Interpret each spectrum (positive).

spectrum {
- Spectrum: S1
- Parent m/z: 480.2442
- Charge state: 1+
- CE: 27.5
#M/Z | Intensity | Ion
55.055 | 5 | C4H7+
67.055 | 8 | C5H7+
79.055 | 10 | C6H7+
81.071 | 9 | C6H9+
85.029 | 6 | C4H5O2+
93.070 | 15 | C7H9+
95.086 | 16 | C7H11+
107.049 | 6 | C7H7O+
107.086 | 12 | C8H11+
121.102 | 8 | C9H13+
135.117 | 22 | C10H15+
137.060 | 5 | C8H9O2+
143.057 | 9 | 
145.101 | 12 | C11H13+
163.112 | 32 | C11H15O+
227.128 | 46 | C12H19O4+
283.154 | 100 | C15H23O5+ loss of C6H15NO6
318.067 | 6 | 
}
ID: Ion C21H38NO11+, likely [M+NH4]+ of C21H34O11; structure open. Estimated probability 0.97.

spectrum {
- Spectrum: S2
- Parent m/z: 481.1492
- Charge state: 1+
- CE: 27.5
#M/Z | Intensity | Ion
67.055 | 8 | C5H7+
81.034 | 10 | C5H5O+
81.070 | 10 | C6H9+
91.055 | 8 | C7H7+
103.055 | 9 | C8H7+
131.049 | 25 | C9H7O+
132.057 | 27 | C9H8O+•
137.023 | 100 | C7H5O3+
148.052 | 10 | 
160.052 | 13 | C10H8O2+•
167.070 | 15 | C9H11O3+
177.055 | 13 | C10H9O3+
191.070 | 24 | C11H11O3+
192.078 | 63 | C11H12O3+•
243.065 | 10 | C14H11O4+
271.060 | 21 | C15H11O5+
463.139 | 11 | C26H23O8+ loss of H2O
481.150 | 16 | C26H25O9+ precursor
}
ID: Composition C26H25O9+; not identified further. Estimated probability 0.99.

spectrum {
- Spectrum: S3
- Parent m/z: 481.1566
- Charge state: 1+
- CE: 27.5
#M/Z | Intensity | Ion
87.067 | 4 | 
117.034 | 8 | C8H5O+
137.060 | 5 | C8H9O2+
143.056 | 100 | C4H7N4O2+
145.028 | 20 | C9H5O2+
149.060 | 3 | 
177.055 | 35 | C10H9O3+
295.060 | 4 | 
305.110 | 3 | 
397.092 | 4 | 
}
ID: Ion C20H25N4O10+, likely [M+H]+ of C20H24N4O10; structure open. Class: Organooxygen compounds. Estimated probability 0.97.

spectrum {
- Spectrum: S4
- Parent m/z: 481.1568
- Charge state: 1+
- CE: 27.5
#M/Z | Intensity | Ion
69.034 | 7 | C4H5O+
89.039 | 5 | C7H5+
117.034 | 17 | C8H5O+
127.039 | 4 | 
143.056 | 56 | C4H7N4O2+
143.080 | 3 | 
145.028 | 48 | C9H5O2+
149.060 | 5 | C9H9O2+
177.055 | 100 | C10H9O3+
305.109 | 4 | C10H17N4O7+ loss of C10H8O3
321.098 | 6 | 
339.108 | 8 | C16H19O8+ loss of C4H6N4O2
}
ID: Ion C20H25N4O10+, likely [M+H]+ of C20H24N4O10; structure open. Class: Organooxygen compounds. Estimated probability 0.95.

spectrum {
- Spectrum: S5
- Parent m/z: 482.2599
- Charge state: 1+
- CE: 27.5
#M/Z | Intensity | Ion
67.055 | 13 | C5H7+
79.055 | 15 | C6H7+
81.034 | 40 | C5H5O+
81.071 | 13 | C6H9+
83.086 | 13 | C6H11+
85.029 | 22 | C4H5O2+
91.055 | 19 | C7H7+
95.050 | 19 | C6H7O+
105.070 | 16 | C8H9+
119.086 | 12 | C9H11+
143.057 | 36 | 
167.071 | 13 | C9H11O3+
175.112 | 11 | C12H15O+
177.055 | 17 | C10H9O3+
193.122 | 42 | C12H17O2+
211.133 | 37 | C12H19O3+
267.159 | 21 | 
285.170 | 100 | C15H25O5+ loss of C6H15NO6
}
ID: Ion C21H40NO11+, likely [M+NH4]+ of C21H36O11; structure open. Estimated probability 0.94.

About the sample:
Organism listed for the study: Wisteria sinensis
Acquired on: Q Exactive
Study: Reference metabolome of Wisteria sinensis, several tissues, redundant spectra removed
